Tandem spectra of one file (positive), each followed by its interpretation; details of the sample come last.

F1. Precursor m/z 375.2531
375.2540 <999> [C23H35O4+ (precursor)]
119.0854 <152> [C9H11+]
189.1272 <122> [C13H17O+]
149.0963 <104> [C10H13O+]
159.1168 <90> [C12H15+]
95.0858 <85> [C7H11+]
109.1011 <77> [C8H13+]
205.0880 <76>
Annotation: Composition C23H35O4+; not identified further. Estimated probability 0.98. Retention 4.0 min.
Chance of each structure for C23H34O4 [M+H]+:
- CC1OC(=O)C23CCC4C(CCC5CC6(CCC54C)OCCO6)C2CCC13 (11%)
- COC(=O)C1=CC(O)=C(O)C2CC3C(C)(CCC4C(C)(C)CCCC43C)C12 (4%)
- CC(=O)OC1CCC2(C)C(CCC34OC35CCC(C(C)=O)C5(C)CCC24)C1 (3%)
- not listed (82%)

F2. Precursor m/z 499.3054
499.3054 <999> [C30H43O6+ (precursor)]
187.1481 <633> [C14H19+]
173.1323 <558> [C13H17+]
119.0857 <404> [C9H11+]
201.1273 <364> [C14H17O+]
145.1010 <325> [C11H13+]
231.1380 <249> [C15H19O2+]
249.1475 <246>
229.1225 <238> [C15H17O2+]
107.0856 <238> [C8H11+]
185.1326 <237> [C14H17+]
247.1328 <235> [C15H19O3+]
481.2996 <226>
219.1382 <225> [C14H19O2+]
95.0491 <212> [C6H7O+]
133.1011 <209> [C10H13+]
203.1433 <208> [C14H19O+]
159.1170 <199> [C12H15+]
131.0855 <196> [C10H11+]
105.0700 <188> [C8H9+]
163.0752 <176> [C10H11O2+]
93.0699 <175> [C7H9+]
147.1169 <170> [C11H15+]
435.2900 <169> [C29H39O3+ (loss of CH2O2 + H2O)]
99.0805 <168> [C6H11O+]
171.1167 <165> [C13H15+]
183.1170 <158> [C14H15+]
157.1013 <147> [C12H13+]
Annotation: Composition C30H43O6+; not identified further. Estimated probability 1.00. Retention 4.1 min.

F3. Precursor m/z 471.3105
213.1636 <999> [C16H21+]
407.3300 <807>
173.1329 <503> [C13H17+]
107.0857 <481> [C8H11+]
95.0856 <439> [C7H11+]
175.1480 <419> [C13H19+]
121.1012 <403> [C9H13+]
201.1638 <398> [C15H21+]
109.1012 <362> [C8H13+]
187.1486 <332> [C14H19+]
133.1010 <324> [C10H13+]
135.1170 <319> [C10H15+]
119.0855 <317> [C9H11+]
159.1173 <312> [C12H15+]
267.2108 <302> [C20H27+]
215.1795 <286> [C16H23+]
145.1011 <237> [C11H13+]
81.0700 <233> [C6H9+]
147.1166 <231> [C11H15+]
93.0699 <228> [C7H9+]
177.1640 <219> [C13H21+]
191.1425 <209> [C13H19O+]
123.1168 <195> [C9H15+]
161.1326 <195> [C12H17+]
189.1640 <192> [C14H21+]
199.1476 <181> [C15H19+]
241.1945 <177> [C18H25+]
425.3398 <167>
Annotation: Best ion formula, uncertain: C29H43O5+. Estimated probability 0.73. Retention 4.1 min.

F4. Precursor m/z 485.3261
119.0855 <999> [C9H11+]
485.3264 <895> [C30H45O5+ (precursor)]
187.1480 <884> [C14H19+]
199.1480 <776> [C15H19+]
203.1431 <717> [C14H19O+]
145.1011 <605> [C11H13+]
107.0855 <596> [C8H11+]
121.1012 <577> [C9H13+]
159.1169 <574> [C12H15+]
201.1637 <564> [C15H21+]
95.0856 <559> [C7H11+]
133.1011 <555> [C10H13+]
173.1326 <540> [C13H17+]
147.1168 <517> [C11H15+]
185.1325 <503>
105.0699 <489> [C8H9+]
161.1325 <473> [C12H17+]
131.0856 <462> [C10H11+]
175.1481 <435> [C13H19+]
93.0699 <387> [C7H9+]
213.1639 <368> [C16H21+]
157.1014 <357> [C12H13+]
171.1167 <346> [C13H15+]
421.3106 <344> [C29H41O2+ (loss of CH2O2 + H2O)]
95.0491 <333> [C6H7O+]
217.1589 <325> [C15H21O+]
109.1012 <310> [C8H13+]
69.0338 <306> [C4H5O+]
Annotation: Level 3: related to the [M+H-H2O]+ ion of Asiatic Acid, CC1CCC2(C(=O)O)CCC3(C)C(=CCC4C5(C)CC(O)C(O)C(C)(CO)C5CCC43C)C2C1C, with +O -H2 (+13.9793 Da). 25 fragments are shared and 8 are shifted. That gives C30H45O5+. Likely change: CH2 oxidized to a carbonyl. Treat the relationship as a lead only. Retention 4.3 min.

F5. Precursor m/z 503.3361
455.3156 <999> [C29H43O4+ (loss of CH4O2)]
187.1481 <216> [C14H19+]
119.0855 <198> [C9H11+]
199.1482 <164> [C15H19+]
145.1012 <147> [C11H13+]
95.0856 <146> [C7H11+]
203.1429 <137> [C14H19O+]
173.1325 <130> [C13H17+]
201.1640 <129> [C15H21+]
185.1324 <114> [C14H17+]
159.1170 <110> [C12H15+]
133.1013 <102> [C10H13+]
107.0857 <98> [C8H11+]
503.3391 <98> [C30H47O6+ (precursor)]
121.1011 <93> [C9H13+]
147.1168 <88> [C11H15+]
175.1481 <87> [C13H19+]
421.3114 <85> [C29H41O2+ (loss of CH6O4)]
109.1012 <75> [C8H13+]
105.0699 <72> [C8H9+]
161.1327 <71> [C12H17+]
131.0851 <70> [C10H11+]
157.1016 <67> [C12H13+]
171.1172 <64> [C13H15+]
143.0854 <63> [C11H11+]
213.1641 <61> [C16H21+]
81.0700 <60> [C6H9+]
217.1584 <59> [C15H21O+]
Annotation: Composition C30H47O6+; not identified further. Estimated probability 1.00. Retention 4.3 min.

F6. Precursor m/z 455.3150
455.3160 <999> [C29H43O4+ (precursor)]
159.1163 <163> [C12H15+]
119.0857 <158> [C9H11+]
147.1168 <149> [C11H15+]
187.1478 <147> [C14H19+]
107.0858 <133> [C8H11+]
203.1432 <108> [C14H19O+]
131.0857 <106> [C10H11+]
175.1485 <106> [C13H19+]
109.1011 <103> [C8H13+]
145.1013 <98> [C11H13+]
201.1643 <96> [C15H21+]
173.1328 <94> [C13H17+]
161.1328 <91> [C12H17+]
171.1166 <89> [C13H15+]
199.1482 <88> [C15H19+]
95.0854 <85> [C7H11+]
133.1013 <81> [C10H13+]
121.1010 <79> [C9H13+]
185.1324 <79> [C14H17+]
81.0698 <68> [C6H9+]
213.1640 <65> [C16H21+]
391.3005 <64> [C28H39O+ (loss of CH2O2 + H2O)]
105.0698 <63> [C8H9+]
189.1276 <62> [C13H17O+]
99.0808 <60> [C6H11O+]
135.1168 <55> [C10H15+]
215.1434 <53> [C15H19O+]
Annotation: Composition C29H43O4+; not identified further. Estimated probability 0.99. May be an in-source fragment of F5. Retention 4.3 min.

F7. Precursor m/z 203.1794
203.1795 <999> [C15H23+ (precursor)]
133.1011 <809> [C10H13+ (loss of C5H10)]
147.1168 <636> [C11H15+ (loss of C4H8)]
185.1324 <587>
119.0855 <564> [C9H11+ (loss of C6H12)]
105.0699 <494> [C8H9+ (loss of C7H14)]
109.1012 <409> [C8H13+ (loss of C7H10)]
95.0855 <382> [C7H11+]
161.1325 <376> [C12H17+ (loss of C3H6)]
107.0855 <329> [C8H11+ (loss of C7H12)]
175.1481 <231> [C13H19+ (loss of C2H4)]
81.0700 <225> [C6H9+]
121.1013 <197> [C9H13+ (loss of C6H10)]
93.0698 <174> [C7H9+]
143.0857 <171>
157.1011 <138>
69.0702 <134> [C5H9+]
145.1009 <106> [C11H13+ (loss of C4H10)]
91.0541 <103> [C7H7+]
55.0547 <100> [C4H7+]
67.0545 <98> [C5H7+]
159.1170 <90> [C12H15+ (loss of C3H8)]
131.0857 <76> [C10H11+ (loss of C5H12)]
161.0960 <72>
79.0545 <63> [C6H7+]
95.0492 <59>
109.0649 <56>
135.1166 <52> [C10H15+ (loss of C5H8)]
Annotation: Composition C15H23+; not identified further. Estimated probability 1.00. Retention 4.3 min.

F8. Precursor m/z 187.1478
187.1483 <999> [C14H19+ (precursor)]
145.1012 <722> [C11H13+ (loss of C3H6)]
131.0854 <177> [C10H11+ (loss of C4H8)]
119.0857 <152> [C9H11+ (loss of C5H8)]
159.1170 <127> [C12H15+ (loss of C2H4)]
133.1010 <86> [C10H13+ (loss of C4H6)]
95.0855 <55> [C7H11+ (loss of C7H8)]
117.0698 <42> [C9H9+ (loss of C5H10)]
172.1248 <39>
143.0853 <38> [C11H11+ (loss of C3H8)]
158.1095 <37>
93.0698 <31> [C7H9+ (loss of C7H10)]
105.0700 <30> [C8H9+ (loss of C6H10)]
107.0856 <26>
81.0701 <24>
91.0543 <23>
Annotation: Composition C14H19+; not identified further. Estimated probability 1.00. Retention 4.3 min.

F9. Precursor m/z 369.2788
369.2794 <999> [C25H37O2+ (precursor)]
323.2736 <597> [C24H35+ (loss of CH2O2)]
135.1169 <445> [C10H15+]
175.1481 <253> [C13H19+]
187.1481 <250> [C14H19+]
149.1326 <248> [C11H17+]
161.1327 <215> [C12H17+]
119.0857 <212> [C9H11+]
123.1168 <211> [C9H15+]
107.0855 <205> [C8H11+]
147.1165 <173> [C11H15+]
133.1010 <140> [C10H13+]
121.1006 <135> [C9H13+]
201.1638 <135> [C15H21+]
199.1477 <128> [C15H19+]
189.1640 <125> [C14H21+]
215.1789 <111> [C16H23+]
163.1485 <107> [C12H19+]
109.1013 <98> [C8H13+]
95.0856 <97> [C7H11+]
93.0697 <91> [C7H9+]
159.1165 <82> [C12H15+]
313.2155 <78> [C21H29O2+ (loss of C4H8)]
81.0702 <78> [C6H9+]
137.1323 <75> [C10H17+]
151.0758 <74> [C9H11O2+]
281.2271 <71> [C21H29+ (loss of C4H8O2)]
173.1335 <70> [C13H17+]
Annotation: Composition C25H37O2+; not identified further. Estimated probability 1.00. Retention 4.3 min.

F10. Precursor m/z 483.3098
483.3136 <999> [C30H43O5+ (precursor)]
187.1482 <510> [C14H19+]
119.0855 <460> [C9H11+]
107.0855 <450> [C8H11+]
145.1011 <387> [C11H13+]
173.1324 <387> [C13H17+]
437.3065 <361> [C29H41O3+ (loss of CH2O2)]
147.1169 <355> [C11H15+]
465.3013 <328> [C30H41O4+ (loss of H2O)]
133.1010 <298> [C10H13+]
159.1168 <288> [C12H15+]
105.0698 <287> [C8H9+]
99.0803 <269> [C6H11O+]
95.0857 <249> [C7H11+]
419.2976 <247>
185.1321 <241> [C14H17+]
121.1014 <231> [C9H13+]
131.0854 <214> [C10H11+]
157.1011 <210> [C12H13+]
231.1375 <201> [C15H19O2+]
203.1423 <198> [C14H19O+]
171.1167 <193> [C13H15+]
161.1324 <192> [C12H17+]
233.1533 <191> [C15H21O2+]
93.0701 <189> [C7H9+]
425.2659 <189>
175.1481 <176> [C13H19+]
81.0701 <169> [C6H9+]
Annotation: Composition C30H43O5+; not identified further. Estimated probability 0.99. Retention 4.3 min.

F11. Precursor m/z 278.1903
278.1903 <999> [C20H24N+ (precursor)]
233.1325 <439> [C18H17+ (loss of C2H7N)]
91.0543 <349> [C7H7+ benzyl/tropylium]
105.0699 <303> [C8H9+]
117.0698 <272> [C9H9+]
191.0855 <156> [C15H11+ (loss of C5H13N)]
84.0809 <99> [C5H10N+]
155.0855 <91> [C12H11+]
205.1012 <71> [C16H13+ (loss of C4H11N)]
218.1091 <69> [C17H14+•]
58.0656 <40> [C3H8N+ dimethyliminium]
129.0699 <34> [C10H9+]
178.0779 <29>
179.0857 <27> [C14H11+ (loss of C6H13N)]
204.0939 <20>
203.0851 <13>
Annotation: C20H23N, seen as [M+H]+. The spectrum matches Amitriptyline, CN(C)CCC=C1c2ccccc2CCc2ccccc21 (MSI level 2). Retention 4.4 min.

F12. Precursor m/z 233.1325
233.1328 <999> [C18H17+ (precursor)]
91.0543 <399> [C7H7+]
105.0699 <246> [C8H9+]
117.0701 <143> [C9H9+]
191.0861 <140> [C15H11+ (loss of C3H6)]
218.1099 <134> [C17H14+•]
205.1015 <75> [C16H13+ (loss of C2H4)]
155.0858 <74> [C12H11+ (loss of C6H6)]
203.0864 <43> [C16H11+ (loss of C2H6)]
204.0932 <36>
159.1177 <32>
131.0858 <30> [C10H11+]
178.0770 <28>
206.0565 <27>
87.9268 <24>
119.8878 <23>
52.0422 <22>
Annotation: Composition C18H17+; not identified further. Estimated probability 1.00. Retention 4.5 min.

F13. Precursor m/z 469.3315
187.1480 <999> [C14H19+]
119.0855 <944> [C9H11+]
201.1637 <891> [C15H21+]
107.0855 <814> [C8H11+]
405.3152 <790> [C29H41O+ (loss of CH2O2 + H2O)]
159.1168 <781> [C12H15+]
95.0855 <704> [C7H11+]
199.1480 <703> [C15H19+]
121.1011 <701> [C9H13+]
145.1011 <677> [C11H13+]
133.1010 <635> [C10H13+]
173.1324 <583> [C13H17+]
213.1636 <564> [C16H21+]
175.1481 <470> [C13H19+]
147.1167 <462> [C11H15+]
185.1324 <462> [C14H17+]
203.1430 <421> [C14H19O+]
109.1012 <421> [C8H13+]
81.0700 <412> [C6H9+]
219.1743 <403> [C15H23O+]
105.0698 <396> [C8H9+]
161.1324 <381> [C12H17+]
135.1167 <337> [C10H15+]
189.1635 <336> [C14H21+]
93.0699 <325> [C7H9+]
131.0855 <310> [C10H11+]
83.0493 <308>
123.1167 <291> [C9H15+]
Annotation: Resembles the [M+H]+ spectrum of a known compound (C=C(C)C1CCC2(C(=O)O)CCC3(C)C(CCC4C5(C)CCC(=O)C(C)(C)C5C(O)CC43C)C12, m/z 471.3469); the precursor differs by -H2. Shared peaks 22, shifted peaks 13. Formula C30H44O4, [M+H]+. Probably two fewer hydrogens (one more ring or double bond); the site is not known. The scaffold is a hypothesis. Retention 4.6 min.

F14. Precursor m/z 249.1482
185.1325 <999> [C14H17+ (loss of CH2O2 + H2O)]
203.1431 <672> [C14H19O+ (loss of CH2O2)]
249.1473 <252> [C15H21O3+ (precursor)]
59.0497 <176> [C3H7O+]
175.1478 <167> [C13H19+ (loss of C2H2O3)]
191.0704 <140> [C11H11O3+ (loss of C4H10)]
143.0857 <87> [C11H11+]
145.1010 <83> [C11H13+]
131.0858 <76> [C10H11+]
105.0698 <63> [C8H9+]
119.0856 <60> [C9H11+]
231.1374 <50> [C15H19O2+ (loss of H2O)]
157.1015 <45> [C12H13+ (loss of C3H8O3)]
161.1319 <40>
187.1483 <39>
57.0703 <38>
69.0705 <36>
203.1798 <36>
177.1623 <31>
107.0859 <31>
Annotation: Composition C15H21O3+; not identified further. Estimated probability 0.99. Retention 4.6 min.

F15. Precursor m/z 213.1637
213.1637 <999> [C16H21+ (precursor)]
143.0856 <344> [C11H11+ (loss of C5H10)]
171.1169 <122> [C13H15+ (loss of C3H6)]
157.1011 <92> [C12H13+ (loss of C4H8)]
185.1326 <53> [C14H17+ (loss of C2H4)]
175.0672 <35>
161.0610 <32>
Annotation: Composition C16H21+; not identified further. Estimated probability 0.99. Retention 4.6 min.

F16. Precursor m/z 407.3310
187.1482 <999> [C14H19+]
407.3316 <987> [C29H43O+ (precursor)]
213.1640 <395> [C16H21+]
201.1637 <355> [C15H21+]
377.0997 <283>
175.1480 <278> [C13H19+]
145.1009 <264> [C11H13+]
107.0856 <258> [C8H11+]
149.1326 <250> [C11H17+]
109.1011 <243> [C8H13+]
95.0854 <239> [C7H11+]
119.0859 <237> [C9H11+]
121.1012 <217> [C9H13+]
199.1479 <192> [C15H19+]
173.1331 <184> [C13H17+]
267.2107 <172> [C20H27+]
133.1010 <166> [C10H13+]
135.1168 <166> [C10H15+]
215.1796 <158> [C16H23+]
189.1635 <157> [C14H21+]
227.1792 <145> [C17H23+]
163.1478 <143> [C12H19+]
93.0699 <142> [C7H9+]
389.3201 <141> [C29H41+ (loss of H2O)]
123.1168 <135> [C9H15+]
105.0697 <134> [C8H9+]
81.0700 <126> [C6H9+]
185.1327 <126> [C14H17+]
Annotation: Composition C29H43O+; not identified further. Estimated probability 0.95. Retention 4.6 min.

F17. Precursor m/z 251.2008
95.0856 <999> [C7H11+]
81.0701 <638> [C6H9+]
251.2016 <580> [C16H27O2+ (precursor)]
109.1012 <541> [C8H13+]
67.0545 <390> [C5H7+]
121.1012 <245> [C9H13+]
233.1897 <238> [C16H25O+ (loss of H2O)]
107.0855 <230> [C8H11+]
93.0701 <185> [C7H9+]
123.1167 <175> [C9H15+]
133.1012 <157> [C10H13+]
135.1169 <150> [C10H15+]
79.0548 <136> [C6H7+]
69.0702 <130> [C5H9+]
215.1801 <125> [C16H23+ (loss of 2 H2O)]
55.0548 <121> [C4H7+]
145.1009 <102>
83.0857 <101> [C6H11+]
119.0857 <99> [C9H11+]
97.1013 <86> [C7H13+]
125.0959 <70> [C8H13O+]
97.0644 <69> [C6H9O+]
173.1328 <61> [C13H17+ (loss of C3H10O2)]
85.0649 <60> [C5H9O+]
91.0542 <60> [C7H7+]
187.1474 <57> [C14H19+ (loss of C2H8O2)]
71.0495 <55> [C4H7O+]
69.0663 <50>
Annotation: Composition C16H27O2+; not identified further. Estimated probability 1.00. Retention 4.7 min.

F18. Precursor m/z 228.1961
95.0856 <999> [C7H11+]
109.1012 <567> [C8H13+]
175.1483 <495> [C13H19+ (loss of 2 H2O + NH3)]
81.0701 <416> [C6H9+]
83.0857 <372> [C6H11+]
97.1013 <297> [C7H13+]
67.0546 <279> [C5H7+]
55.0547 <246> [C4H7+]
69.0701 <219> [C5H9+]
133.1014 <191> [C10H13+ (loss of C3H13NO2)]
119.0854 <160> [C9H11+]
111.0804 <145> [C7H11O+]
193.1591 <137> [C13H21O+ (loss of H2O + NH3)]
210.1850 <137> [C13H24NO+ (loss of H2O)]
228.1958 <124> [C13H26NO2+ (precursor)]
93.0700 <121> [C7H9+]
151.1482 <106> [C11H19+ (loss of C2H7NO2)]
137.0959 <80>
147.1173 <75> [C11H15+ (loss of C2H11NO2)]
107.0856 <73> [C8H11+]
123.1169 <59> [C9H15+]
121.1012 <57> [C9H13+]
85.0651 <56> [C5H9O+]
91.0544 <53> [C7H7+]
149.1324 <44> [C11H17+ (loss of C2H9NO2)]
79.0546 <43> [C6H7+]
105.0691 <41> [C8H9+]
71.0497 <37>
Annotation: Composition C13H26NO2+; not identified further. Estimated probability 1.00. Retention 4.7 min.

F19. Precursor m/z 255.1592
195.1379 <999> [C12H19O2+ (loss of C2H4O2)]
109.1012 <217> [C8H13+]
151.1479 <140> [C11H19+]
57.0704 <117> [C4H9+]
139.0754 <97> [C8H11O2+]
95.0854 <76> [C7H11+]
149.1322 <75> [C11H17+]
137.0957 <74> [C9H13O+]
167.1426 <72> [C11H19O+ (loss of C3H4O3)]
125.0957 <52> [C8H13O+]
193.1585 <50> [C13H21O+ (loss of CH2O3)]
255.1572 <50> [C14H23O4+ (precursor)]
175.1481 <35>
123.1170 <33>
Annotation: Composition C14H23O4+; not identified further. Estimated probability 0.99. Retention 4.8 min.

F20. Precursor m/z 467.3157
467.3170 <999> [C30H43O4+ (precursor)]
145.1012 <665> [C11H13+]
107.0855 <591> [C8H11+]
175.1480 <559> [C13H19+]
119.0855 <559> [C9H11+]
241.1951 <516>
121.1012 <499> [C9H13+]
187.1481 <468> [C14H19+]
163.1481 <432> [C12H19+]
95.0856 <429> [C7H11+]
173.1323 <425> [C13H17+]
201.1639 <425> [C15H21+]
159.1169 <403> [C12H15+]
199.1483 <400> [C15H19+]
147.1170 <390> [C11H15+]
421.3107 <372> [C29H41O2+ (loss of CH2O2)]
133.1011 <368> [C10H13+]
105.0700 <365> [C8H9+]
393.2787 <354>
161.1328 <352> [C12H17+]
213.1637 <351> [C16H21+]
171.1168 <316> [C13H15+]
149.1324 <310> [C11H17+]
403.2998 <308> [C29H39O+ (loss of CH2O2 + H2O)]
93.0699 <295> [C7H9+]
131.0856 <286> [C10H11+]
135.1168 <262> [C10H15+]
239.1799 <260>
Annotation: Level 3: related to the [M+H-H2O]+ ion of Asiatic Acid, CC1CCC2(C(=O)O)CCC3(C)C(=CCC4C5(C)CC(O)C(O)C(C)(CO)C5CCC43C)C2C1C, with -H4 (-4.0313 Da). (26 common, 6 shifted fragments) Ion formula C30H43O4+. The scaffold is a hypothesis. Retention 4.9 min.

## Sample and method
Source given for the study: environmental samples
Acquired on: Q Exactive
Method: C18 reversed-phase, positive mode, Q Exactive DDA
Material: soil
Project: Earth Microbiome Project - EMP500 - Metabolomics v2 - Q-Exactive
